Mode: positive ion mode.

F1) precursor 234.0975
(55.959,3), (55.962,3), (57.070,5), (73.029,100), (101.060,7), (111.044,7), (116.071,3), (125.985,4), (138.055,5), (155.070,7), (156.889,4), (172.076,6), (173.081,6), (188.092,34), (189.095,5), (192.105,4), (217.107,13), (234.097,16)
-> Ion formula C9H16NO6+; adduct and structure open. Estimated probability 0.99. Observed at 4.9 min.
Chance of each structure for C9H15NO6 [M+H]+: 42% 2-[bis(2-formyloxyethyl)amino]ethyl formate, O=COCCN(CCOC=O)CCOC=O; 5% 3-[bis(2-formyloxyethyl)amino]propanoic acid, O=COCCN(CCOC=O)CCC(=O)O; 4% 3-[bis(2-carboxyethyl)amino]propanoic acid, O=C(O)CCN(CCC(=O)O)CCC(=O)O; 49% not listed
Annotated peaks: m/z 57.070 C4H9+; m/z 73.029 C3H5O2+; m/z 101.060 C5H9O2+; m/z 111.044 C6H7O2+; m/z 138.055 C7H8NO2+ loss of C2H8O4; m/z 155.070 C8H11O3+ loss of CH5NO3; m/z 173.081 C8H13O4+ loss of CH3NO2; m/z 188.092 C8H14NO4+ loss of CH2O2; m/z 234.097 C9H16NO6+ (precursor)

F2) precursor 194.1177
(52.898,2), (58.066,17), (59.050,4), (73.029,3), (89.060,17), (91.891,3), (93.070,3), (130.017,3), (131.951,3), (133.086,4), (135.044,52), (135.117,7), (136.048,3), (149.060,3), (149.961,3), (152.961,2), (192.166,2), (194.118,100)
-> Ion formula C11H16NO2+; adduct and structure open. Estimated probability 0.99. Observed at 5.0 min.
Chance of each structure: 22% (3-carboxyphenyl)methyl-trimethylazanium, C[N+](C)(C)Cc1cccc(C(=O)O)c1 as [M]+; 17% (4-carboxyphenyl)methyl-trimethylazanium, C[N+](C)(C)Cc1ccc(C(=O)O)cc1 as [M]+; 11% 1,3-Benzodioxolylbutanamine, CCC(N)Cc1ccc2c(c1)OCO2 as [M+H]+; 3% C[N+](C)(C)CC(=O)c1ccc(O)cc1 as [M]+ (in silico); 47% not listed
Annotated peaks: m/z 58.066 C3H8N+; m/z 59.050 C3H7O+; m/z 73.029 C3H5O2+; m/z 93.070 C7H9+; m/z 135.044 C8H7O2+ loss of C3H9N; m/z 135.117 C10H15+ loss of CHNO2; m/z 149.060 C9H9O2+ loss of C2H7N; m/z 194.118 C11H16NO2+ (precursor)

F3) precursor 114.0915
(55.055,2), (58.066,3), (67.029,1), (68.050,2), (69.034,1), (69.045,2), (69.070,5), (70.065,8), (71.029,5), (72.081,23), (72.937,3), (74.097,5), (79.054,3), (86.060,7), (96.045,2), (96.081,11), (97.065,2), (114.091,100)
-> Ion formula C6H12NO+; adduct and structure open. Estimated probability 1.00. Observed at 4.5 min.
Annotated peaks: m/z 55.055 C4H7+ loss of C2H5NO; m/z 58.066 C3H8N+ loss of C3H4O; m/z 68.050 C4H6N+ loss of C2H6O; m/z 69.034 C4H5O+ loss of C2H7N; m/z 69.070 C5H9+ loss of CH3NO; m/z 70.065 C4H8N+ loss of C2H4O; m/z 72.081 C4H10N+ loss of C2H2O; m/z 79.054 C6H7+ loss of H2O + NH3; m/z 86.060 C4H8NO+ loss of C2H4; m/z 96.081 C6H10N+ loss of H2O; m/z 97.065 C6H9O+ loss of NH3; m/z 114.091 C6H12NO+ (precursor)

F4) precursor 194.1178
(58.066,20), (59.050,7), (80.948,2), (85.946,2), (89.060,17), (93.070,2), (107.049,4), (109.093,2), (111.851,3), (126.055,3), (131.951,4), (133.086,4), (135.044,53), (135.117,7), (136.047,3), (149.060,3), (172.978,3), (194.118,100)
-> Ion formula C11H16NO2+; adduct and structure open. Estimated probability 1.00. Observed at 4.8 min.
Chance of each structure for C11H16NO2 [M]+: 15% (4-carboxyphenyl)methyl-trimethylazanium, C[N+](C)(C)Cc1ccc(C(=O)O)cc1; 85% not listed
Annotated peaks: m/z 58.066 C3H8N+; m/z 59.050 C3H7O+; m/z 93.070 C7H9+; m/z 107.049 C7H7O+ loss of C4H9NO; m/z 126.055 C6H8NO2+ loss of C5H8; m/z 135.044 C8H7O2+ loss of C3H9N; m/z 135.117 C10H15+ loss of CHNO2; m/z 149.060 C9H9O2+ loss of C2H7N; m/z 194.118 C11H16NO2+ (precursor)

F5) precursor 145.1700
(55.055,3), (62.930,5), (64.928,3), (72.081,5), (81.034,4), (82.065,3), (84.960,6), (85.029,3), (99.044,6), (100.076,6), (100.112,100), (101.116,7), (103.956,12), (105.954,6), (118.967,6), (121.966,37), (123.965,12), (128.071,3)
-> C8H21N2+; most likely C8H20N2 as [M+H]+. No structure assigned. Likely class: Organonitrogen compounds. Estimated probability 0.94. Observed at 5.1 min.
Annotated peaks: m/z 72.081 C4H10N+ loss of C4H11N; m/z 100.112 C6H14N+ loss of C2H7N

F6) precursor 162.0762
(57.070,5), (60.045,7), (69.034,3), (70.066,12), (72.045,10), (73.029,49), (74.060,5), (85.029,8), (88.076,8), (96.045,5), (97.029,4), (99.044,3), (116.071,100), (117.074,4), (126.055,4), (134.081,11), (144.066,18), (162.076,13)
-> Ion formula C6H12NO4+; adduct and structure open. Estimated probability 1.00. Observed at 4.2 min.
Annotated peaks: m/z 57.070 C4H9+; m/z 60.045 C2H6NO+; m/z 70.066 C4H8N+ loss of C2H4O4; m/z 72.045 C3H6NO+ loss of C3H6O3; m/z 73.029 C3H5O2+ loss of C3H7NO2; m/z 74.060 C3H8NO+ loss of C3H4O3; m/z 85.029 C4H5O2+ loss of C2H7NO2; m/z 88.076 C4H10NO+ loss of C2H2O3; m/z 96.045 C5H6NO+ loss of CH6O3; m/z 116.071 C5H10NO2+ loss of CH2O2; m/z 134.081 C5H12NO3+ loss of CO; m/z 144.066 C6H10NO3+ loss of H2O; m/z 162.076 C6H12NO4+ (precursor)

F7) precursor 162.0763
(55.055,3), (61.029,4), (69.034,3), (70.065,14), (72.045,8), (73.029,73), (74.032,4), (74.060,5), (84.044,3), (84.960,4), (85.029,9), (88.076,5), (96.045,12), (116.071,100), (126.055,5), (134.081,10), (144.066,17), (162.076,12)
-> Ion formula C6H12NO4+; adduct and structure open. Estimated probability 1.00. Observed at 5.1 min.
Annotated peaks: m/z 70.065 C4H8N+ loss of C2H4O4; m/z 72.045 C3H6NO+ loss of C3H6O3; m/z 73.029 C3H5O2+ loss of C3H7NO2; m/z 74.060 C3H8NO+ loss of C3H4O3; m/z 85.029 C4H5O2+ loss of C2H7NO2; m/z 88.076 C4H10NO+ loss of C2H2O3; m/z 96.045 C5H6NO+ loss of CH6O3; m/z 116.071 C5H10NO2+ loss of CH2O2; m/z 126.055 C6H8NO2+ loss of 2 H2O; m/z 134.081 C5H12NO3+ loss of CO; m/z 144.066 C6H10NO3+ loss of H2O; m/z 162.076 C6H12NO4+ (precursor)

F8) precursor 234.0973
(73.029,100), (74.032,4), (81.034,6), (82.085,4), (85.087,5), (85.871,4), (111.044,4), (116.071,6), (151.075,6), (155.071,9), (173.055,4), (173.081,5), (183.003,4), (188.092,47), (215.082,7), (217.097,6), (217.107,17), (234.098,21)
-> Ion formula C9H16NO6+; adduct and structure open. Likely class: Carboxylic acids and derivatives. Estimated probability 0.99. Observed at 4.8 min.
Chance of each structure for C9H15NO6 [M+H]+: 42% 2-[bis(2-formyloxyethyl)amino]ethyl formate, O=COCCN(CCOC=O)CCOC=O; 5% 3-[bis(2-formyloxyethyl)amino]propanoic acid, O=COCCN(CCOC=O)CCC(=O)O; 4% 3-[bis(2-carboxyethyl)amino]propanoic acid, O=C(O)CCN(CCC(=O)O)CCC(=O)O; 49% not listed
Annotated peaks: m/z 73.029 C3H5O2+; m/z 81.034 C5H5O+; m/z 111.044 C6H7O2+; m/z 116.071 C5H10NO2+; m/z 155.071 C8H11O3+ loss of CH5NO3; m/z 173.081 C8H13O4+ loss of CH3NO2; m/z 188.092 C8H14NO4+ loss of CH2O2; m/z 234.098 C9H16NO6+ (precursor)

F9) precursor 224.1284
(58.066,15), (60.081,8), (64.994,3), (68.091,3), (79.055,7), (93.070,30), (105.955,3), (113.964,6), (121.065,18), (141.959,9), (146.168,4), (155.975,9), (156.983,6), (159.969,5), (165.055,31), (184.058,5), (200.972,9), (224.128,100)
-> Ion formula C12H18NO3+; adduct and structure open. Estimated probability 1.00. Observed at 4.6 min.
Annotated peaks: m/z 58.066 C3H8N+; m/z 60.081 C3H10N+; m/z 79.055 C6H7+; m/z 93.070 C7H9+; m/z 121.065 C8H9O+; m/z 165.055 C9H9O3+ loss of C3H9N; m/z 224.128 C12H18NO3+ (precursor)

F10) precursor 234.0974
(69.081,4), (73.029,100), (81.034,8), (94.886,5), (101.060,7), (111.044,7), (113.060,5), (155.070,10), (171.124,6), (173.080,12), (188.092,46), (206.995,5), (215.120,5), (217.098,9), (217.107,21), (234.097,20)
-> Ion formula C9H16NO6+; adduct and structure open. Estimated probability 0.97. Observed at 4.2 min.
Chance of each structure for C9H15NO6 [M+H]+: 17% 2-[bis(2-formyloxyethyl)amino]ethyl formate, O=COCCN(CCOC=O)CCOC=O; 4% 2-[(1-carboxy-2-methylpropyl)amino]butanedioic acid, CC(C)C(NC(CC(=O)O)C(=O)O)C(=O)O; 3% 2-[[(1S)-1-carboxyethyl]amino]hexanedioic acid, CC(NC(CCCC(=O)O)C(=O)O)C(=O)O; 76% not listed
Annotated peaks: m/z 73.029 C3H5O2+; m/z 81.034 C5H5O+; m/z 101.060 C5H9O2+; m/z 111.044 C6H7O2+; m/z 113.060 C6H9O2+; m/z 155.070 C8H11O3+ loss of CH5NO3; m/z 173.080 C8H13O4+ loss of CH3NO2; m/z 188.092 C8H14NO4+ loss of CH2O2; m/z 234.097 C9H16NO6+ (precursor)

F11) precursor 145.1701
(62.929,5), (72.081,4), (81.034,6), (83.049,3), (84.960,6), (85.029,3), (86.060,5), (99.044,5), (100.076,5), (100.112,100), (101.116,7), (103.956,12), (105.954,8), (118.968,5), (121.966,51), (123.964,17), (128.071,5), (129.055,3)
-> C8H21N2+; most likely C8H20N2 as [M+H]+. No structure assigned. Estimated probability 0.90. Observed at 4.8 min.
Chance of each structure for C8H20N2 [M+H]+: 32% N,N'-diethylbutane-1,4-diamine, CCNCCCCNCC; 68% not listed
Annotated peaks: m/z 100.112 C6H14N+ loss of C2H7N

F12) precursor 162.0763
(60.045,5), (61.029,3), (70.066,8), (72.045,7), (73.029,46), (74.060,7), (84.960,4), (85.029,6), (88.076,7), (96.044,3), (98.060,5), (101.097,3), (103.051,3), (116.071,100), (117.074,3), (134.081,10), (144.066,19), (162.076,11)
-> Ion formula C6H12NO4+; adduct and structure open. Estimated probability 1.00. Observed at 4.4 min.
Annotated peaks: m/z 60.045 C2H6NO+; m/z 70.066 C4H8N+ loss of C2H4O4; m/z 72.045 C3H6NO+ loss of C3H6O3; m/z 73.029 C3H5O2+ loss of C3H7NO2; m/z 74.060 C3H8NO+ loss of C3H4O3; m/z 85.029 C4H5O2+ loss of C2H7NO2; m/z 88.076 C4H10NO+ loss of C2H2O3; m/z 98.060 C5H8NO+ loss of CH2O2 + H2O; m/z 116.071 C5H10NO2+ loss of CH2O2; m/z 134.081 C5H12NO3+ loss of CO; m/z 144.066 C6H10NO3+ loss of H2O; m/z 162.076 C6H12NO4+ (precursor)

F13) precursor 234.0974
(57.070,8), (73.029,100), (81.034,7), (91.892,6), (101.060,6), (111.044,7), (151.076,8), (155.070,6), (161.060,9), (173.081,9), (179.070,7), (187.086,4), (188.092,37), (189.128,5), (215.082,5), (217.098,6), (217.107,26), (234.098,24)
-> Ion formula C9H16NO6+; adduct and structure open. Estimated probability 0.97. Observed at 4.6 min.
Chance of each structure for C9H15NO6 [M+H]+: 16% 2-[bis(2-formyloxyethyl)amino]ethyl formate, O=COCCN(CCOC=O)CCOC=O; 4% 2-[(1-carboxy-2-methylpropyl)amino]butanedioic acid, CC(C)C(NC(CC(=O)O)C(=O)O)C(=O)O; 3% 2-[[(1S)-1-carboxyethyl]amino]hexanedioic acid, CC(NC(CCCC(=O)O)C(=O)O)C(=O)O; 77% not listed
Annotated peaks: m/z 57.070 C4H9+; m/z 73.029 C3H5O2+; m/z 81.034 C5H5O+; m/z 101.060 C5H9O2+; m/z 111.044 C6H7O2+; m/z 155.070 C8H11O3+ loss of CH5NO3; m/z 173.081 C8H13O4+ loss of CH3NO2; m/z 188.092 C8H14NO4+ loss of CH2O2; m/z 234.098 C9H16NO6+ (precursor)

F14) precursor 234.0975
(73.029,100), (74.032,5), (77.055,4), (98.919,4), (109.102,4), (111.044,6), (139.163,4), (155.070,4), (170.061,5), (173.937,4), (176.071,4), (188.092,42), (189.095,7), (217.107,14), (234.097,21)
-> Ion formula C9H16NO6+; adduct and structure open. Likely class: Carboxylic acids and derivatives. Estimated probability 0.99. Observed at 5.1 min.
Chance of each structure for C9H15NO6 [M+H]+: 42% 2-[bis(2-formyloxyethyl)amino]ethyl formate, O=COCCN(CCOC=O)CCOC=O; 5% 3-[bis(2-formyloxyethyl)amino]propanoic acid, O=COCCN(CCOC=O)CCC(=O)O; 4% 3-[bis(2-carboxyethyl)amino]propanoic acid, O=C(O)CCN(CCC(=O)O)CCC(=O)O; 49% not listed
Annotated peaks: m/z 73.029 C3H5O2+; m/z 109.102 C8H13+; m/z 111.044 C6H7O2+; m/z 155.070 C8H11O3+ loss of CH5NO3; m/z 188.092 C8H14NO4+ loss of CH2O2; m/z 234.097 C9H16NO6+ (precursor)

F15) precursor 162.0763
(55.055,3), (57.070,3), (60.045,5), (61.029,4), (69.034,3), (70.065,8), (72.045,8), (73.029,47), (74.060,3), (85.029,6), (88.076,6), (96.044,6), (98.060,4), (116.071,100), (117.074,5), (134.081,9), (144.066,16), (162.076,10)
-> Ion formula C6H12NO4+; adduct and structure open. Estimated probability 1.00. Observed at 4.5 min.
Annotated peaks: m/z 60.045 C2H6NO+; m/z 61.029 C2H5O2+; m/z 70.065 C4H8N+ loss of C2H4O4; m/z 72.045 C3H6NO+ loss of C3H6O3; m/z 73.029 C3H5O2+ loss of C3H7NO2; m/z 85.029 C4H5O2+ loss of C2H7NO2; m/z 88.076 C4H10NO+ loss of C2H2O3; m/z 96.044 C5H6NO+ loss of CH6O3; m/z 116.071 C5H10NO2+ loss of CH2O2; m/z 134.081 C5H12NO3+ loss of CO; m/z 144.066 C6H10NO3+ loss of H2O; m/z 162.076 C6H12NO4+ (precursor)

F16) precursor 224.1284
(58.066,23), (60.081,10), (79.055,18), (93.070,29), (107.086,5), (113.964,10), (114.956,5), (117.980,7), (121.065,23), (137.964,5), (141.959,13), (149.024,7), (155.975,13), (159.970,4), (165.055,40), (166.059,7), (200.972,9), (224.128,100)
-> Ion formula C12H18NO3+; adduct and structure open. Estimated probability 1.00. Observed at 4.8 min.
Annotated peaks: m/z 58.066 C3H8N+; m/z 60.081 C3H10N+; m/z 79.055 C6H7+; m/z 93.070 C7H9+; m/z 107.086 C8H11+; m/z 121.065 C8H9O+; m/z 165.055 C9H9O3+ loss of C3H9N; m/z 224.128 C12H18NO3+ (precursor)

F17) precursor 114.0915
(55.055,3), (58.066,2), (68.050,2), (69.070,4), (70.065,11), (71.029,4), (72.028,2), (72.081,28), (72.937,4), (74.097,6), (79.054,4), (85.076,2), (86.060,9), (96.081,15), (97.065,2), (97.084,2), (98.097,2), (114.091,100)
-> Ion formula C6H12NO+; adduct and structure open. Estimated probability 1.00. Observed at 4.8 min.
Annotated peaks: m/z 55.055 C4H7+ loss of C2H5NO; m/z 58.066 C3H8N+ loss of C3H4O; m/z 68.050 C4H6N+ loss of C2H6O; m/z 69.070 C5H9+ loss of CH3NO; m/z 70.065 C4H8N+ loss of C2H4O; m/z 72.081 C4H10N+ loss of C2H2O; m/z 79.054 C6H7+ loss of H2O + NH3; m/z 86.060 C4H8NO+ loss of C2H4; m/z 96.081 C6H10N+ loss of H2O; m/z 97.065 C6H9O+ loss of NH3; m/z 114.091 C6H12NO+ (precursor)

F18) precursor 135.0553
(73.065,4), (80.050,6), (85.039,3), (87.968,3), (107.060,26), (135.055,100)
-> C7H7N2O+; most likely C7H6N2O as [M+H]+. No structure assigned. Estimated probability 0.90. Observed at 4.4 min.
Chance of each structure for C7H6N2O [M+H]+: 37% 1-prop-2-ynylimidazole-4-carbaldehyde, C#CCn1cnc(C=O)c1; 9% 2,3-dihydropyrrolo[2,3-c]pyridin-7-one, O=C1N=CC=C2CCN=C12; 54% not listed
Annotated peaks: m/z 80.050 C5H6N+ loss of C2HNO; m/z 85.039 C3H5N2O+ loss of C4H2; m/z 107.060 C6H7N2+ loss of CO; m/z 135.055 C7H7N2O+ (precursor)

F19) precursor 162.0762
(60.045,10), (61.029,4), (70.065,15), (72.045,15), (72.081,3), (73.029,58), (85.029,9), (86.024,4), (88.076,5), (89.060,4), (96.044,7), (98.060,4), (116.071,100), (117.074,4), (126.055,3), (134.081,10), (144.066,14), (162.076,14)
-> Ion formula C6H12NO4+; adduct and structure open. Estimated probability 1.00. Observed at 4.9 min.
Annotated peaks: m/z 60.045 C2H6NO+; m/z 70.065 C4H8N+ loss of C2H4O4; m/z 72.045 C3H6NO+ loss of C3H6O3; m/z 73.029 C3H5O2+ loss of C3H7NO2; m/z 85.029 C4H5O2+ loss of C2H7NO2; m/z 86.024 C3H4NO2+ loss of C3H8O2; m/z 88.076 C4H10NO+ loss of C2H2O3; m/z 96.044 C5H6NO+ loss of CH6O3; m/z 116.071 C5H10NO2+ loss of CH2O2; m/z 134.081 C5H12NO3+ loss of CO; m/z 144.066 C6H10NO3+ loss of H2O; m/z 162.076 C6H12NO4+ (precursor)

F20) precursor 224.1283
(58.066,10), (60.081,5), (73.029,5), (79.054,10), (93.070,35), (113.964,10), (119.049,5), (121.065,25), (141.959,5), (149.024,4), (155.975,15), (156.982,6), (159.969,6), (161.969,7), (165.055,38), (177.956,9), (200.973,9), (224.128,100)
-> Ion formula C12H18NO3+; adduct and structure open. Estimated probability 1.00. Observed at 5.1 min.
Annotated peaks: m/z 58.066 C3H8N+; m/z 60.081 C3H10N+; m/z 73.029 C3H5O2+; m/z 79.054 C6H7+; m/z 93.070 C7H9+; m/z 119.049 C8H7O+; m/z 121.065 C8H9O+; m/z 165.055 C9H9O3+ loss of C3H9N; m/z 224.128 C12H18NO3+ (precursor)

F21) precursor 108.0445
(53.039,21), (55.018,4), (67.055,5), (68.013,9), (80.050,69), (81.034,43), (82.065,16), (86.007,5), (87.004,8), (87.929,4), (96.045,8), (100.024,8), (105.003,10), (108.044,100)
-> Ion formula C6H6NO+; adduct and structure open. Estimated probability 0.99. Observed at 4.5 min.
Chance of each structure: 18% 3-amino-4-hydroxycyclohexa-2,5-dien-1-one, NC1=CC(=O)C=CC1O as [M+H-H2O]+; 5% Pyridine-3-carbaldehyde, O=Cc1cccnc1 as [M+H]+; 77% not listed
Annotated peaks: m/z 53.039 C4H5+ loss of C2HNO; m/z 55.018 C3H3O+ loss of C3H3N; m/z 68.013 C3H2NO+ loss of C3H4; m/z 80.050 C5H6N+ loss of CO; m/z 81.034 C5H5O+ loss of HCN; m/z 108.044 C6H6NO+ (precursor)

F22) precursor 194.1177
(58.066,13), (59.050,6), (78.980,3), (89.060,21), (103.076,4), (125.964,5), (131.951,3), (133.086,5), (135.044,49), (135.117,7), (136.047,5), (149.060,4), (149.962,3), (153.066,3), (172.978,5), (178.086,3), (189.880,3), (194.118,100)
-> Ion formula C11H16NO2+; adduct and structure open. Estimated probability 0.99. Observed at 4.3 min.
Chance of each structure: 22% (3-carboxyphenyl)methyl-trimethylazanium, C[N+](C)(C)Cc1cccc(C(=O)O)c1 as [M]+; 17% (4-carboxyphenyl)methyl-trimethylazanium, C[N+](C)(C)Cc1ccc(C(=O)O)cc1 as [M]+; 11% 1,3-Benzodioxolylbutanamine, CCC(N)Cc1ccc2c(c1)OCO2 as [M+H]+; 3% C[N+](C)(C)CC(=O)c1ccc(O)cc1 as [M]+ (in silico); 47% not listed
Annotated peaks: m/z 58.066 C3H8N+; m/z 59.050 C3H7O+; m/z 103.076 C5H11O2+ loss of C6H5N; m/z 135.044 C8H7O2+ loss of C3H9N; m/z 135.117 C10H15+ loss of CHNO2; m/z 149.060 C9H9O2+ loss of C2H7N; m/z 178.086 C10H12NO2+ loss of CH4; m/z 194.118 C11H16NO2+ (precursor)

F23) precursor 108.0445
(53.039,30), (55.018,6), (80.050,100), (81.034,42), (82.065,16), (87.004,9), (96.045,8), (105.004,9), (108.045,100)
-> Ion formula C6H6NO+; adduct and structure open. Estimated probability 0.99. Observed at 4.7 min.
Annotated peaks: m/z 53.039 C4H5+ loss of C2HNO; m/z 55.018 C3H3O+ loss of C3H3N; m/z 80.050 C5H6N+ loss of CO; m/z 81.034 C5H5O+ loss of HCN; m/z 108.045 C6H6NO+ (precursor)

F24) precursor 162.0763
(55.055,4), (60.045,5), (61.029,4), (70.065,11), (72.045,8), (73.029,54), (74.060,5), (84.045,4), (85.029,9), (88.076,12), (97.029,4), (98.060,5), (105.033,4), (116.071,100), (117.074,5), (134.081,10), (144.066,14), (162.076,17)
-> Ion formula C6H12NO4+; adduct and structure open. Estimated probability 1.00. Observed at 4.7 min.
Annotated peaks: m/z 55.055 C4H7+; m/z 60.045 C2H6NO+; m/z 61.029 C2H5O2+; m/z 70.065 C4H8N+ loss of C2H4O4; m/z 72.045 C3H6NO+ loss of C3H6O3; m/z 73.029 C3H5O2+ loss of C3H7NO2; m/z 74.060 C3H8NO+ loss of C3H4O3; m/z 84.045 C4H6NO+ loss of C2H6O3; m/z 85.029 C4H5O2+ loss of C2H7NO2; m/z 88.076 C4H10NO+ loss of C2H2O3; m/z 98.060 C5H8NO+ loss of CH2O2 + H2O; m/z 116.071 C5H10NO2+ loss of CH2O2; m/z 134.081 C5H12NO3+ loss of CO; m/z 144.066 C6H10NO3+ loss of H2O; m/z 162.076 C6H12NO4+ (precursor)

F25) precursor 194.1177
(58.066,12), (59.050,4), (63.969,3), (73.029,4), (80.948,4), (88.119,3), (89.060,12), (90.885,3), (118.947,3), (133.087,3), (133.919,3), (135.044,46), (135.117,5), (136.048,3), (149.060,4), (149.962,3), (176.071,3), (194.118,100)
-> Ion formula C11H16NO2+; adduct and structure open. Estimated probability 0.99. Observed at 4.6 min.
Chance of each structure: 22% (3-carboxyphenyl)methyl-trimethylazanium, C[N+](C)(C)Cc1cccc(C(=O)O)c1 as [M]+; 17% (4-carboxyphenyl)methyl-trimethylazanium, C[N+](C)(C)Cc1ccc(C(=O)O)cc1 as [M]+; 11% 1,3-Benzodioxolylbutanamine, CCC(N)Cc1ccc2c(c1)OCO2 as [M+H]+; 3% C[N+](C)(C)CC(=O)c1ccc(O)cc1 as [M]+ (in silico); 47% not listed
Annotated peaks: m/z 58.066 C3H8N+; m/z 59.050 C3H7O+; m/z 73.029 C3H5O2+; m/z 135.044 C8H7O2+ loss of C3H9N; m/z 135.117 C10H15+ loss of CHNO2; m/z 149.060 C9H9O2+ loss of C2H7N; m/z 194.118 C11H16NO2+ (precursor)

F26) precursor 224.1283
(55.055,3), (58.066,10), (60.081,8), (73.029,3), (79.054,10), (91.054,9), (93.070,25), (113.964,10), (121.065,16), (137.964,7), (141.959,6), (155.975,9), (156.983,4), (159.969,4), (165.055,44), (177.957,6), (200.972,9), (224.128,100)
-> Ion formula C12H18NO3+; adduct and structure open. Estimated probability 1.00. Observed at 4.9 min.
Annotated peaks: m/z 55.055 C4H7+; m/z 58.066 C3H8N+; m/z 60.081 C3H10N+; m/z 73.029 C3H5O2+; m/z 79.054 C6H7+; m/z 91.054 C7H7+; m/z 93.070 C7H9+; m/z 121.065 C8H9O+; m/z 165.055 C9H9O3+ loss of C3H9N; m/z 224.128 C12H18NO3+ (precursor)

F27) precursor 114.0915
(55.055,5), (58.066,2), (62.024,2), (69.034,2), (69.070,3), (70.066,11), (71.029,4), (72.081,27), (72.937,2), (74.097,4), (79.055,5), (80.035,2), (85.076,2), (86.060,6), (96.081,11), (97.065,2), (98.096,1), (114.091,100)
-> Ion formula C6H12NO+; adduct and structure open. Estimated probability 1.00. Observed at 4.6 min.
Annotated peaks: m/z 55.055 C4H7+ loss of C2H5NO; m/z 58.066 C3H8N+ loss of C3H4O; m/z 69.034 C4H5O+ loss of C2H7N; m/z 69.070 C5H9+ loss of CH3NO; m/z 70.066 C4H8N+ loss of C2H4O; m/z 72.081 C4H10N+ loss of C2H2O; m/z 79.055 C6H7+ loss of H2O + NH3; m/z 86.060 C4H8NO+ loss of C2H4; m/z 96.081 C6H10N+ loss of H2O; m/z 97.065 C6H9O+ loss of NH3; m/z 114.091 C6H12NO+ (precursor)

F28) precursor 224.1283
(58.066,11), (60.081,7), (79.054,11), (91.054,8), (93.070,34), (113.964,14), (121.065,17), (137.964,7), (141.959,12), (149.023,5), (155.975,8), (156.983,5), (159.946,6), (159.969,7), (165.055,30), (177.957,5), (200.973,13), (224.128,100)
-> Ion formula C12H18NO3+; adduct and structure open. Estimated probability 1.00. Observed at 4.4 min.
Annotated peaks: m/z 58.066 C3H8N+; m/z 60.081 C3H10N+; m/z 79.054 C6H7+; m/z 91.054 C7H7+; m/z 93.070 C7H9+; m/z 121.065 C8H9O+; m/z 165.055 C9H9O3+ loss of C3H9N; m/z 224.128 C12H18NO3+ (precursor)

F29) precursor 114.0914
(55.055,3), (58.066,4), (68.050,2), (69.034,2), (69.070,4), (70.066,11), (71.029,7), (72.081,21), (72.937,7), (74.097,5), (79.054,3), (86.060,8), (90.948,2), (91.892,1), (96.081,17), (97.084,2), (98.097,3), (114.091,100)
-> Ion formula C6H12NO+; adduct and structure open. Estimated probability 1.00. Observed at 4.3 min.
Annotated peaks: m/z 55.055 C4H7+ loss of C2H5NO; m/z 58.066 C3H8N+ loss of C3H4O; m/z 68.050 C4H6N+ loss of C2H6O; m/z 69.034 C4H5O+ loss of C2H7N; m/z 69.070 C5H9+ loss of CH3NO; m/z 70.066 C4H8N+ loss of C2H4O; m/z 72.081 C4H10N+ loss of C2H2O; m/z 79.054 C6H7+ loss of H2O + NH3; m/z 86.060 C4H8NO+ loss of C2H4; m/z 96.081 C6H10N+ loss of H2O; m/z 114.091 C6H12NO+ (precursor)

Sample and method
Instrument: Q Exactive
Method: solvent blank
Run type: blank
